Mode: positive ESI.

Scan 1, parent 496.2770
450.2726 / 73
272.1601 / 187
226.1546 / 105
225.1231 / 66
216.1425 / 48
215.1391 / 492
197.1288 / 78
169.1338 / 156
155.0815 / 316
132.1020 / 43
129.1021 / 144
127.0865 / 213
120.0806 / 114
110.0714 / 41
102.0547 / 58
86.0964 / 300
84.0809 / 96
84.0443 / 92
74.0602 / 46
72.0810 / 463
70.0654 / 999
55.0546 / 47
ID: Likely formula C23H37N5O7 ([M+H]+, ion C23H38N5O7+). RT 3.1 min.
Assigned peaks: 55.0546 C4H7+ | 70.0654 C4H8N+ | 72.0810 C4H10N+ | 74.0602 C3H8NO+ | 84.0443 C4H6NO+ | 84.0809 C5H10N+ | 86.0964 C5H12N+ | 102.0547 C4H8NO2+ | 110.0714 C5H8N3+ | 120.0806 C8H10N+ | 127.0865 C6H11N2O+ | 129.1021 C6H13N2O+ | 132.1020 C6H14NO2+ | 155.0815 C7H11N2O2+ | 169.1338 C9H17N2O+ | 197.1288 C10H17N2O2+ | 215.1391 C10H19N2O3+ | 225.1231 C11H17N2O3+ | 226.1546 C11H20N3O2+ | 272.1601 C12H22N3O4+ | 450.2726 C22H36N5O5+ (CH2O2 lost)

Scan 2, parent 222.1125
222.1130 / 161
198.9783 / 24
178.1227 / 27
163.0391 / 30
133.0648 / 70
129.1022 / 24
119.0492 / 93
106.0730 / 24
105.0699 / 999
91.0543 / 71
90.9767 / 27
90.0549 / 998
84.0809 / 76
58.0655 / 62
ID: Likely formula C12H15NO3 ([M+H]+, ion C12H16NO3+). RT 3.1 min.
Assigned peaks: 58.0655 C3H8N+ | 84.0809 C5H10N+ | 90.0549 C3H8NO2+ | 91.0543 C7H7+ | 105.0699 C8H9+ | 119.0492 C8H7O+ | 133.0648 C9H9O+ (C3H7NO2 lost) | 222.1130 precursor

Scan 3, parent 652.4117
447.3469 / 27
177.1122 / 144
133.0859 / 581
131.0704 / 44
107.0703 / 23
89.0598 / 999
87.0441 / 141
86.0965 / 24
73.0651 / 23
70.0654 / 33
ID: Level 3: C28H58O15 | [M+NH4]+ | HO-PEG14-OH or isomer | OCCOCCOCCOCCOCCOCCOCCOCCOCCOCCOCCOCCOCCOCCO. RT 3.1 min.
Assigned peaks: 73.0651 C4H9O+ | 87.0441 C4H7O2+ | 89.0598 C4H9O2+ | 131.0704 C6H11O3+ | 133.0859 C6H13O3+ | 177.1122 C8H17O4+

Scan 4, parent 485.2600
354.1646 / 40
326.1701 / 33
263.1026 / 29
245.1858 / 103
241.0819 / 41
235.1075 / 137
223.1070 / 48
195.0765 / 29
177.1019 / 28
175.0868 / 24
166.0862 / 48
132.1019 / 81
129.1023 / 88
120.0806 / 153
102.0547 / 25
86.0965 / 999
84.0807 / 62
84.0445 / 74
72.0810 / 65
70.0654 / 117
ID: Ion formula C22H37N4O8+; adduct and structure open. RT 3.2 min.
Assigned peaks: 70.0654 C4H8N+ | 72.0810 C4H10N+ | 84.0445 C4H6NO+ | 84.0807 C5H10N+ | 86.0965 C5H12N+ | 120.0806 C8H10N+ | 129.1023 C6H13N2O+ | 132.1019 C6H14NO2+ | 166.0862 C9H12NO2+ | 223.1070 C11H15N2O3+ | 235.1075 C12H15N2O3+ | 241.0819 C10H13N2O5+ | 245.1858 C12H25N2O3+

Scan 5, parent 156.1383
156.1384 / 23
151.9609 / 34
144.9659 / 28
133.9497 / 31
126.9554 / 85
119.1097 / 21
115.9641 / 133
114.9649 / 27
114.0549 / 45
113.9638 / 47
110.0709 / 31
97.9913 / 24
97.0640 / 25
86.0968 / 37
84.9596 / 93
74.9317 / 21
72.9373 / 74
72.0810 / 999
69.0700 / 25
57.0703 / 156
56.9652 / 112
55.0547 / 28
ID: Ion formula C9H18NO+; adduct and structure open. RT 3.2 min.
Assigned peaks: 57.0703 C4H9+ (C5H9NO lost) | 72.0810 C4H10N+ (C5H8O lost) | 156.1384 precursor
Possible structures (probability): Imagabalin, CCCC(C)CC(N)CC(=O)O as [M+H-H2O]+, p=0.25 | 3-methyl-N-(2-methylprop-2-enyl)butanamide, C=C(C)CNC(=O)CC(C)C as [M+H]+, p=0.05 | other, p=0.70

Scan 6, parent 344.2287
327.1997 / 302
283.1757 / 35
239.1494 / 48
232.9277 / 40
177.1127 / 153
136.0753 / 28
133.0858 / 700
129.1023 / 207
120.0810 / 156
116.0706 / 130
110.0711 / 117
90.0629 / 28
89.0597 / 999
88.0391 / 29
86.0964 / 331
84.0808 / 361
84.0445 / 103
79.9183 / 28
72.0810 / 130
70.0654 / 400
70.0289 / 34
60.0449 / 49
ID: Formula only (level 4): C15H29N5O4, [M+H]+. RT 3.3 min.
Assigned peaks: 60.0449 C2H6NO+ | 70.0654 C4H8N+ | 72.0810 C4H10N+ | 84.0445 C4H6NO+ | 84.0808 C5H10N+ | 86.0964 C5H12N+ | 110.0711 C5H8N3+ | 116.0706 C5H10NO2+ | 120.0810 C8H10N+ | 129.1023 C6H13N2O+ | 239.1494 C11H19N4O2+

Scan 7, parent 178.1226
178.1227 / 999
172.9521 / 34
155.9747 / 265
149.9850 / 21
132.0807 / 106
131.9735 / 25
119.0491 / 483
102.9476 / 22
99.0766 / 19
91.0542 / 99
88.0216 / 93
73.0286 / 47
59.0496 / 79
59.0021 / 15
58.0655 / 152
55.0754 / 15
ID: Ion formula C11H16NO+; adduct and structure open. RT 3.3 min.
Assigned peaks: 58.0655 C3H8N+ | 59.0496 C3H7O+ | 91.0542 C7H7+ (C4H9NO lost) | 119.0491 C8H7O+ (C3H9N lost) | 132.0807 C9H10N+ (C2H6O lost) | 178.1227 precursor
Possible structures for C11H16NO [M]+ (probability): trimethyl(phenacyl)azanium, C[N+](C)(C)CC(=O)c1ccccc1, p=0.23 | (3-formylphenyl)methyl-trimethylazanium, C[N+](C)(C)Cc1cccc(C=O)c1, p=0.18 | (2-formylphenyl)methyl-trimethylazanium, C[N+](C)(C)Cc1ccccc1C=O, p=0.17 | (4-formylphenyl)methyl-trimethylazanium, C[N+](C)(C)Cc1ccc(C=O)cc1, p=0.04 | other, p=0.38

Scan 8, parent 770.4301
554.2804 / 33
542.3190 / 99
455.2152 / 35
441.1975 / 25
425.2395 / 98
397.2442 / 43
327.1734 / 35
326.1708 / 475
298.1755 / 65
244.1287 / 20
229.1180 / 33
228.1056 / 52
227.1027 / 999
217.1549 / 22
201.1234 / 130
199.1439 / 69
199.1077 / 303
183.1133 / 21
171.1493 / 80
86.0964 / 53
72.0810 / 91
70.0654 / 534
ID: Likely formula C35H59N7O12 ([M+H]+, ion C35H60N7O12+). RT 3.3 min.
Assigned peaks: 70.0654 C4H8N+ | 72.0810 C4H10N+ | 86.0964 C5H12N+ | 171.1493 C9H19N2O+ | 199.1077 C9H15N2O3+ | 199.1439 C10H19N2O2+ | 201.1234 C9H17N2O3+ | 227.1027 C10H15N2O4+ | 298.1755 C14H24N3O4+ | 326.1708 C15H24N3O5+

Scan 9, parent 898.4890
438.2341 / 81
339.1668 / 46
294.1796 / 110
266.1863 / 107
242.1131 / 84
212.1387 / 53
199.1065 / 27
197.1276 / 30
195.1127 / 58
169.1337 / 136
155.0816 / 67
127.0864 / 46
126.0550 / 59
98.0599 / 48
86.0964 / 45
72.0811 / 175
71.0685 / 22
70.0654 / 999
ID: Ion formula C40H68N9O14+; adduct and structure open. RT 3.4 min.
Assigned peaks: 70.0654 C4H8N+ | 72.0811 C4H10N+ | 86.0964 C5H12N+ | 98.0599 C5H8NO+ | 126.0550 C6H8NO2+ | 127.0864 C6H11N2O+ | 155.0816 C7H11N2O2+ | 169.1337 C9H17N2O+ | 195.1127 C10H15N2O2+ | 212.1387 C10H18N3O2+ | 242.1131 C10H16N3O4+ | 266.1863 C14H24N3O2+

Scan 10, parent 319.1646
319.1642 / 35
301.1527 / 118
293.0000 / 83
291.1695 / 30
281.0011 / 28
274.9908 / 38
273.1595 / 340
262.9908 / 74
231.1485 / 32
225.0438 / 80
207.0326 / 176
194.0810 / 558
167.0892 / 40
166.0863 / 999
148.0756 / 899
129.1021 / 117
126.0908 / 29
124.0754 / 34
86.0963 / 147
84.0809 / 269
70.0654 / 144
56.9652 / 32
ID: Likely formula C17H22N2O4 ([M+H]+, ion C17H23N2O4+). RT 3.5 min.
Assigned peaks: 70.0654 C4H8N+ | 84.0809 C5H10N+ | 86.0963 C5H12N+ | 129.1021 C6H13N2O+ | 148.0756 C9H10NO+ | 166.0863 C9H12NO2+ | 194.0810 C10H12NO3+ | 273.1595 C16H21N2O2+ (CH2O2 lost) | 319.1642 precursor

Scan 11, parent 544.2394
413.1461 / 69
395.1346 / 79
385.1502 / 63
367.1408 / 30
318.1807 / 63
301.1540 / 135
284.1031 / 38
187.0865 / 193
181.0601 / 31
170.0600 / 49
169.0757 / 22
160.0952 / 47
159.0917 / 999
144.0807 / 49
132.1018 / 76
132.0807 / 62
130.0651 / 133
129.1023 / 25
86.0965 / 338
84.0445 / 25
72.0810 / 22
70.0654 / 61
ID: Likely formula C26H33N5O8 ([M+H]+, ion C26H34N5O8+). RT 3.6 min.
Assigned peaks: 70.0654 C4H8N+ | 86.0965 C5H12N+ | 130.0651 C9H8N+ | 132.0807 C9H10N+ | 132.1018 C6H14NO2+ | 144.0807 C10H10N+ | 159.0917 C10H11N2+ | 170.0600 C11H8NO+ | 187.0865 C11H11N2O+ | 301.1540 C17H21N2O3+ | 318.1807 C17H24N3O3+ | 385.1502 C19H21N4O5+ | 395.1346 C20H19N4O5+ | 413.1461 C20H21N4O6+

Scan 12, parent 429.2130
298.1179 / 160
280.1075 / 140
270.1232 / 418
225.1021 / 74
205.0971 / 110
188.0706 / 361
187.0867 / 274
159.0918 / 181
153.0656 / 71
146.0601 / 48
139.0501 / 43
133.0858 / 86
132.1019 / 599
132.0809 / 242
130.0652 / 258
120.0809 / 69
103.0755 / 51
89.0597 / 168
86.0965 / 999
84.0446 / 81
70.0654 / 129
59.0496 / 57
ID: Ion formula C22H29N4O5+; adduct and structure open. RT 3.6 min.
Assigned peaks: 59.0496 C3H7O+ | 70.0654 C4H8N+ | 84.0446 C4H6NO+ | 86.0965 C5H12N+ | 103.0755 C5H11O2+ | 120.0809 C8H10N+ | 130.0652 C9H8N+ | 132.0809 C9H10N+ | 132.1019 C6H14NO2+ | 139.0501 C6H7N2O2+ | 146.0601 C9H8NO+ | 153.0656 C7H9N2O2+ | 159.0918 C10H11N2+ | 187.0867 C11H11N2O+ | 188.0706 C11H10NO2+ | 205.0971 C11H13N2O2+ | 225.1021 C14H13N2O+ | 270.1232 C15H16N3O2+ | 280.1075 C16H14N3O2+ | 298.1179 C16H16N3O3+

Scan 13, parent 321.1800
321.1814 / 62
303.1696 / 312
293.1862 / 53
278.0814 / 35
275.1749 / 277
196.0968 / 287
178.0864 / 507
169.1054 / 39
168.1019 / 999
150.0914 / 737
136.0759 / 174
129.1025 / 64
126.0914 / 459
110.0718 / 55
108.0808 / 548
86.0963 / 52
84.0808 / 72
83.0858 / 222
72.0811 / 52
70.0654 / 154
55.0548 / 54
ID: Likely formula C17H24N2O4 ([M+H]+, ion C17H25N2O4+). RT 3.7 min.
Assigned peaks: 55.0548 C4H7+ | 70.0654 C4H8N+ | 72.0811 C4H10N+ | 83.0858 C6H11+ | 84.0808 C5H10N+ | 86.0963 C5H12N+ | 108.0808 C7H10N+ | 126.0914 C7H12NO+ | 129.1025 C6H13N2O+ | 136.0759 C8H10NO+ | 150.0914 C9H12NO+ | 168.1019 C9H14NO2+ | 178.0864 C10H12NO2+ | 196.0968 C10H14NO3+ | 275.1749 C16H23N2O2+ (CH2O2 lost) | 293.1862 C16H25N2O3+ (CO lost) | 303.1696 C17H23N2O3+ (H2O lost) | 321.1814 precursor

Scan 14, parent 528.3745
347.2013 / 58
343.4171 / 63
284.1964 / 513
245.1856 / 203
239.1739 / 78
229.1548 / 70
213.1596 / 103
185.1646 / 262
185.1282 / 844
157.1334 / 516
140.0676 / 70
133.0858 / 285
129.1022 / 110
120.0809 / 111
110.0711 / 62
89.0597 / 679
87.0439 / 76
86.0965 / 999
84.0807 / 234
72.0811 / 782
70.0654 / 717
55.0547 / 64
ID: Likely formula C26H49N5O6 ([M+H]+, ion C26H50N5O6+). RT 3.7 min.
Assigned peaks: 55.0547 C4H7+ | 70.0654 C4H8N+ | 72.0811 C4H10N+ | 84.0807 C5H10N+ | 86.0965 C5H12N+ | 87.0439 C4H7O2+ | 110.0711 C5H8N3+ | 120.0809 C8H10N+ | 129.1022 C6H13N2O+ | 157.1334 C8H17N2O+ | 185.1282 C9H17N2O2+ | 185.1646 C10H21N2O+ | 213.1596 C11H21N2O2+ | 229.1548 C11H21N2O3+ | 245.1856 C12H25N2O3+ | 284.1964 C14H26N3O3+

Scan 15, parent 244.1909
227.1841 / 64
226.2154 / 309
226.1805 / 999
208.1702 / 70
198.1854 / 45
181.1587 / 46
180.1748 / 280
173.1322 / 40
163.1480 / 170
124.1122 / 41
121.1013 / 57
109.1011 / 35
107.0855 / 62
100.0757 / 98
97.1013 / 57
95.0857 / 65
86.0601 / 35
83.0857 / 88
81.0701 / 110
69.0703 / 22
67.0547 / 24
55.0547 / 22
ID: Likely formula C13H25NO3 ([M+H]+, ion C13H26NO3+). RT 4.4 min.
Assigned peaks: 81.0701 C6H9+ | 83.0857 C6H11+ | 95.0857 C7H11+ | 97.1013 C7H13+ | 100.0757 C5H10NO+ | 107.0855 C8H11+ | 121.1013 C9H13+ | 124.1122 C8H14N+ | 163.1480 C12H19+ (CH7NO3 lost) | 173.1322 C13H17+ (H9NO3 lost) | 180.1748 C12H22N+ (CH2O2 + H2O lost) | 181.1587 C12H21O+ (CH5NO2 lost) | 198.1854 C12H24NO+ (CH2O2 lost) | 208.1702 C13H22NO+ (2 H2O lost) | 226.1805 C13H24NO2+ (H2O lost)
Possible structures for C13H25NO3 [M+H]+ (probability): 13-amino-13-oxotridecanoic acid, NC(=O)CCCCCCCCCCCC(=O)O (in silico), p=0.21 | other, p=0.79

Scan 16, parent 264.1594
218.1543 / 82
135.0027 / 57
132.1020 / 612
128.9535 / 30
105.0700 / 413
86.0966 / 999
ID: Likely formula C15H21NO3 ([M+H]+, ion C15H22NO3+). RT 4.4 min.
Assigned peaks: 86.0966 C5H12N+ | 105.0700 C8H9+ | 132.1020 C6H14NO2+ | 218.1543 C14H20NO+ (CH2O2 lost)

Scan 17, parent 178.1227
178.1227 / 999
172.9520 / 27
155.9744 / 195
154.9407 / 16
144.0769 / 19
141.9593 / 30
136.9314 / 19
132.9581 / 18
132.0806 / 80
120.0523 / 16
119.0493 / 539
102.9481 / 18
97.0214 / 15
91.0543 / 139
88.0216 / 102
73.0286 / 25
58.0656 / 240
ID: Ion formula C11H16NO+; adduct and structure open. RT 4.4 min.
Assigned peaks: 58.0656 C3H8N+ | 91.0543 C7H7+ (C4H9NO lost) | 119.0493 C8H7O+ (C3H9N lost) | 132.0806 C9H10N+ (C2H6O lost) | 178.1227 precursor
Possible structures for C11H16NO [M]+ (probability): trimethyl(phenacyl)azanium, C[N+](C)(C)CC(=O)c1ccccc1, p=0.23 | (3-formylphenyl)methyl-trimethylazanium, C[N+](C)(C)Cc1cccc(C=O)c1, p=0.18 | (2-formylphenyl)methyl-trimethylazanium, C[N+](C)(C)Cc1ccccc1C=O, p=0.17 | (4-formylphenyl)methyl-trimethylazanium, C[N+](C)(C)Cc1ccc(C=O)cc1, p=0.04 | other, p=0.38

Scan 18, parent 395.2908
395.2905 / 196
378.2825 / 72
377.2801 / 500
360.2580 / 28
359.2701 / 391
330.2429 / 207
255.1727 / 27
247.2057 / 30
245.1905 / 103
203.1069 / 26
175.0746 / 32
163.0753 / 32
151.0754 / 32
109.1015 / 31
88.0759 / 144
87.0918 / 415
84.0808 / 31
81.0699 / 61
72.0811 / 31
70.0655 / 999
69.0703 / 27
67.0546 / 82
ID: Likely formula C22H38N2O4 ([M+H]+, ion C22H39N2O4+). RT 4.5 min.
Assigned peaks: 67.0546 C5H7+ | 70.0655 C4H8N+ | 81.0699 C6H9+ | 87.0918 C4H11N2+ | 88.0759 C4H10NO+ | 245.1905 C17H25O+ | 330.2429 C21H32NO2+ (CH7NO2 lost) | 359.2701 C22H35N2O2+ (2 H2O lost) | 377.2801 C22H37N2O3+ (H2O lost) | 395.2905 precursor

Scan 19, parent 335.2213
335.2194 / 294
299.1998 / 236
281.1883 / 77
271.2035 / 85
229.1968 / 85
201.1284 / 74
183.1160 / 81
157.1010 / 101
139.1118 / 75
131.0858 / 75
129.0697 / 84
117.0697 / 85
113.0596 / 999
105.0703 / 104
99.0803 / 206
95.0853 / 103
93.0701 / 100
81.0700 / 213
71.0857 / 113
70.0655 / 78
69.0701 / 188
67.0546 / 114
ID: Ion formula C20H31O4+; adduct and structure open. RT 4.5 min.
Assigned peaks: 67.0546 C5H7+ | 69.0701 C5H9+ | 71.0857 C5H11+ | 81.0700 C6H9+ | 93.0701 C7H9+ | 95.0853 C7H11+ | 99.0803 C6H11O+ | 105.0703 C8H9+ | 113.0596 C6H9O2+ | 117.0697 C9H9+ | 129.0697 C10H9+ | 131.0858 C10H11+ | 139.1118 C9H15O+ | 157.1010 C12H13+ | 183.1160 C14H15+ | 201.1284 C14H17O+ | 299.1998 C20H27O2+ (2 H2O lost) | 335.2194 precursor

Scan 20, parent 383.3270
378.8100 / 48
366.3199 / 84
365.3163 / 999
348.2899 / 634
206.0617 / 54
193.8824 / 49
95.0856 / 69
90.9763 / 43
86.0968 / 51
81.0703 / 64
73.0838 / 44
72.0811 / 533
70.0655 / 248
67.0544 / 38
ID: Likely formula C22H42N2O3 ([M+H]+, ion C22H43N2O3+). RT 4.6 min.
Assigned peaks: 70.0655 C4H8N+ | 72.0811 C4H10N+ | 81.0703 C6H9+ | 86.0968 C5H12N+ | 95.0856 C7H11+ | 348.2899 C22H38NO2+ (H2O + NH3 lost) | 365.3163 C22H41N2O2+ (H2O lost)

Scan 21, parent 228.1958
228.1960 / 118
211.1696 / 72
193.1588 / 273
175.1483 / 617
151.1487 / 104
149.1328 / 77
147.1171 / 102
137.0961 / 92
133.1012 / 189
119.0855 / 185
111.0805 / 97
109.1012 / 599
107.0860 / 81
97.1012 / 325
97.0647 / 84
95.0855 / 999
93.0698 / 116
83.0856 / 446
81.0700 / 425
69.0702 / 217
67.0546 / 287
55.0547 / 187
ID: Ion formula C13H26NO2+; adduct and structure open. RT 4.7 min.
Assigned peaks: 55.0547 C4H7+ | 67.0546 C5H7+ | 69.0702 C5H9+ | 81.0700 C6H9+ | 83.0856 C6H11+ | 93.0698 C7H9+ | 95.0855 C7H11+ | 97.0647 C6H9O+ | 97.1012 C7H13+ | 107.0860 C8H11+ | 109.1012 C8H13+ | 111.0805 C7H11O+ | 119.0855 C9H11+ | 133.1012 C10H13+ (C3H13NO2 lost) | 147.1171 C11H15+ (C2H11NO2 lost) | 149.1328 C11H17+ (C2H9NO2 lost) | 151.1487 C11H19+ (C2H7NO2 lost) | 175.1483 C13H19+ (2 H2O + NH3 lost) | 193.1588 C13H21O+ (H2O + NH3 lost) | 211.1696 C13H23O2+ (NH3 lost) | 228.1960 precursor

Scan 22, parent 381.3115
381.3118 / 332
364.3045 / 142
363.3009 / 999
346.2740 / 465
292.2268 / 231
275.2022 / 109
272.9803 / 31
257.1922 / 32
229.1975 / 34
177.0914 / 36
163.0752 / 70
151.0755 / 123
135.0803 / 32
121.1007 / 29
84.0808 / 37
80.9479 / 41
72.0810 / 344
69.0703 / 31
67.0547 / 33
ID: Likely formula C22H40N2O3 ([M+H]+, ion C22H41N2O3+). RT 4.9 min.
Assigned peaks: 72.0810 C4H10N+ | 151.0755 C9H11O2+ | 163.0752 C10H11O2+ | 292.2268 C18H30NO2+ (C4H11NO lost) | 346.2740 C22H36NO2+ (H2O + NH3 lost) | 363.3009 C22H39N2O2+ (H2O lost) | 381.3118 precursor

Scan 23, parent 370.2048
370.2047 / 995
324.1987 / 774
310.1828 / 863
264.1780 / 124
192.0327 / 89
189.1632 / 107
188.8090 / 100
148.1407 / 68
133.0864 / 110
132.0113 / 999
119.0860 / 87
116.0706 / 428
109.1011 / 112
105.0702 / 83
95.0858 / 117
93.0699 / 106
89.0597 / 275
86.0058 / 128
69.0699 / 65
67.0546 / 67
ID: Likely formula C19H31NO4S ([M+H]+, ion C19H32NO4S+). RT 4.9 min.
Assigned peaks: 67.0546 C5H7+ | 69.0699 C5H9+ | 86.0058 C3H4NS+ | 93.0699 C7H9+ | 95.0858 C7H11+ | 105.0702 C8H9+ | 109.1011 C8H13+ | 116.0706 C5H10NO2+ | 119.0860 C9H11+ | 132.0113 C4H6NO2S+ | 189.1632 C14H21+ | 192.0327 C6H10NO4S+ | 264.1780 C16H26NS+ | 310.1828 C17H28NO2S+ (C2H4O2 lost) | 324.1987 C18H30NO2S+ (CH2O2 lost) | 370.2047 precursor

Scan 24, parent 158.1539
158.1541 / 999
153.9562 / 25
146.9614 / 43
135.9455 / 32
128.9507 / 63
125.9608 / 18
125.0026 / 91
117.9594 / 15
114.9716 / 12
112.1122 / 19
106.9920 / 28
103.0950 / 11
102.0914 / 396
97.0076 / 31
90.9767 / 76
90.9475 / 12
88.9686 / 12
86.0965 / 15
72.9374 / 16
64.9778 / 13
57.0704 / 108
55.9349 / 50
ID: Ion formula C9H20NO+; adduct and structure open. RT 4.9 min.
Assigned peaks: 57.0704 C4H9+ | 102.0914 C5H12NO+ (C4H8 lost) | 112.1122 C7H14N+ (C2H6O lost) | 158.1541 precursor

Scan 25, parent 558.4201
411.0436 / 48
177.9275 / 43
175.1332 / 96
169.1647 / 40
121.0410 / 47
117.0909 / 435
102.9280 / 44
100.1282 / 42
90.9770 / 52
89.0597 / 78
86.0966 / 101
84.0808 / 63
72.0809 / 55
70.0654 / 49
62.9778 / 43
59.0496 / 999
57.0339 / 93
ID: [M+NH4]+ of C27H56O10: PPG (9), CC(O)COC(C)COC(C)COC(C)COC(C)COC(C)COC(C)COC(C)COC(C)CO. RT 4.9 min.
Assigned peaks: 57.0339 C3H5O+ | 59.0496 C3H7O+ | 89.0597 C4H9O2+ from *COC(C)CO | 117.0909 C6H13O2+ | 175.1332 C9H19O3+
Possible structures for C27H56O10 [M+NH4]+ (probability): PPG (9), CC(O)COC(C)COC(C)COC(C)COC(C)COC(C)COC(C)COC(C)COC(C)CO, p=0.94 | other, p=0.06

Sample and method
Sample origin: Homo sapiens
Mass spectrometer: Q Exactive
Preparation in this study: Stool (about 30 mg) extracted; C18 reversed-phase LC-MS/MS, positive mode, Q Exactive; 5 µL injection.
Run details: method: C18 reversed-phase, positive mode, Q Exactive; material: feces; clinical group: inflammatory bowel disease
Title: SEED - Hyperbaric
Keywords: stool
Accession: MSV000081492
